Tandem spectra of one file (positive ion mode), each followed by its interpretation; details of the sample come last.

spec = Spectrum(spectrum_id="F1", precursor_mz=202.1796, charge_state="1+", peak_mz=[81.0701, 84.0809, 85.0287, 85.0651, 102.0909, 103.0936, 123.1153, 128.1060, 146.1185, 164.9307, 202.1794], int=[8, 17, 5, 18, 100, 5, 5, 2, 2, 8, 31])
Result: Neutral formula C11H23NO2 ([M+H]+); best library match 4-Hydroxy-1-(2-hydroxyethyl)-2,2,6,6-tetramethylpiperidine, SMILES C(O)CN1C(C)(C)CC(O)CC1(C)C. A positional isomer or stereoisomer could give the same spectrum. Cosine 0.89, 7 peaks. Eluted at 17 s.
Peak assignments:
  202.1794 = precursor
  146.1185 = C7H16NO2+ (C4H8 lost)
  102.0909 = C5H12NO+
  85.0651 = C5H9O+
  84.0809 = C5H10N+ tetrahydropyridinium (piperidine type)
  81.0701 = C6H9+

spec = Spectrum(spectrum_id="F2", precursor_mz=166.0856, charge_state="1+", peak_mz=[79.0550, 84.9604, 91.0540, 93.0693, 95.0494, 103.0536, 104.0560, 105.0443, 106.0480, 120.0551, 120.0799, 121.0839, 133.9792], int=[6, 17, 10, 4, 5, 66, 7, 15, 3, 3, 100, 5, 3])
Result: C9H11NO2, seen as [M+H]+. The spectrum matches Phenylalanine, NC(Cc1ccccc1)C(=O)O (MSI level 2). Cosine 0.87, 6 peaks. Eluted at 29 s.
Peak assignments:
  120.0799 = C8H10N+ phenylalanine immonium
  103.0536 = C8H7+ (CH5NO2 lost)
  95.0494 = C6H7O+ (C3H5NO lost)
  93.0693 = C7H9+ (C2H3NO2 lost)
  91.0540 = C7H7+ benzyl/tropylium
  79.0550 = C6H7+ (C3H5NO2 lost)

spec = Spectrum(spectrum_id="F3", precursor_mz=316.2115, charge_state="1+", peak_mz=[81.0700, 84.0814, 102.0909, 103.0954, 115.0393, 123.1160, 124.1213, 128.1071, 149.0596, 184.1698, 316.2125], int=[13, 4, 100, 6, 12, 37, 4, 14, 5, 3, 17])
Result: C16H30NO5+; most likely C16H29NO5 as [M+H]+. No structure assigned. Class: Fatty Acyls. (p = 0.91). Eluted at 139 s.
Possible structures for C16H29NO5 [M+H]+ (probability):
  COC(=O)CCC(=O)OCCN1C(C)(C)CC(O)CC1(C)C (0.11)
  CC1(C)CC(OC(=O)CCCC(=O)O)CC(C)(C)N1CCO (in silico) (0.03)
  COC(=O)CCC(=O)OC1CC(C)(C)N(CCO)C(C)(C)C1 (in silico) (0.03)
  none of these (0.83)
Peak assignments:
  316.2125 = precursor
  149.0596 = C9H9O2+
  128.1071 = C7H14NO+
  123.1160 = C9H15+
  115.0393 = C5H7O3+
  102.0909 = C5H12NO+
  84.0814 = C5H10N+
  81.0700 = C6H9+

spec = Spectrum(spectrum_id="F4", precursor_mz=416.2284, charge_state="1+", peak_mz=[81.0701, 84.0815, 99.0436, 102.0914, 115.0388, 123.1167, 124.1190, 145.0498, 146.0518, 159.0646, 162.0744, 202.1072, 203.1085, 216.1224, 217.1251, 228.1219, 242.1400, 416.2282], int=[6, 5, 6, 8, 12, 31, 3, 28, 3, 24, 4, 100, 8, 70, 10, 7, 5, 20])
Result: C20H34NO8+; most likely C20H33NO8 as [M+H]+. No structure assigned. (p = 0.95). Eluted at 177 s.
Peak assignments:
  416.2282 = precursor
  242.1400 = C12H20NO4+
  228.1219 = C11H18NO4+
  216.1224 = C10H18NO4+
  202.1072 = C9H16NO4+
  159.0646 = C7H11O4+
  145.0498 = C6H9O4+
  123.1167 = C9H15+
  115.0388 = C5H7O3+
  102.0914 = C5H12NO+
  99.0436 = C5H7O2+
  84.0815 = C5H10N+
  81.0701 = C6H9+

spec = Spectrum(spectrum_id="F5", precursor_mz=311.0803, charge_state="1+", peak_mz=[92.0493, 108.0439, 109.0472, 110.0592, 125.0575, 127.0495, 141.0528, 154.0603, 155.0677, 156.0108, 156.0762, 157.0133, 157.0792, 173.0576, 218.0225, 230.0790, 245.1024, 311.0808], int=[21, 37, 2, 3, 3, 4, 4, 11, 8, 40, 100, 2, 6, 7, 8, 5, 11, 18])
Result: The ion is C12H15N4O4S+. Class: Benzene and substituted derivatives. (p = 1.00). Eluted at 231 s.
Peak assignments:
  311.0808 = precursor
  245.1024 = C12H13N4O2+ (H2O2S lost)
  218.0225 = C6H8N3O4S+ (C6H7N lost)
  156.0762 = C6H10N3O2+
  156.0108 = C6H6NO2S+
  154.0603 = C6H8N3O2+
  108.0439 = C6H6NO+
  92.0493 = C6H6N+

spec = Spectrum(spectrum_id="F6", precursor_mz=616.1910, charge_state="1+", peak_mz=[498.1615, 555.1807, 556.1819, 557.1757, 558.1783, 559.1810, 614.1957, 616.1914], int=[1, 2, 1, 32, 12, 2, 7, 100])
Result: The ion is best explained as C31H25F3N7O4+. Eluted at 342 s.
Peak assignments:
  616.1914 = precursor
  557.1757 = C29H23F2N6O4+ (C2H2FN lost)

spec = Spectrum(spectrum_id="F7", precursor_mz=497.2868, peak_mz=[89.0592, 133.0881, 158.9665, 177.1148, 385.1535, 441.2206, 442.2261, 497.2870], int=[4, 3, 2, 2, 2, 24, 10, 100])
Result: No annotation. Eluted at 479 s.

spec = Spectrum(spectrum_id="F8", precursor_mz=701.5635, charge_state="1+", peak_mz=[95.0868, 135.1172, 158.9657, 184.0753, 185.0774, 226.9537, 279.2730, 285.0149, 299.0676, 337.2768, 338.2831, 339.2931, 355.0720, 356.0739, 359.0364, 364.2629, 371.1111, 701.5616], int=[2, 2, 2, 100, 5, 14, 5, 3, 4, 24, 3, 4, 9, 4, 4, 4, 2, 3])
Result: Level 3: SM 34:2;O2 | C39H77N2O6P | [M+H]+. Eluted at 571 s.
Peak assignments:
  701.5616 = precursor
  184.0753 = C12H10NO+

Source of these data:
Sample origin: Mus musculus
Instrument: impact
Preparation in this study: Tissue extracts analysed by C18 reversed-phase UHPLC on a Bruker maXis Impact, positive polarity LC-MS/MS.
Method: C18 RP-UHPLC positive maXis Impact
Material: cervix
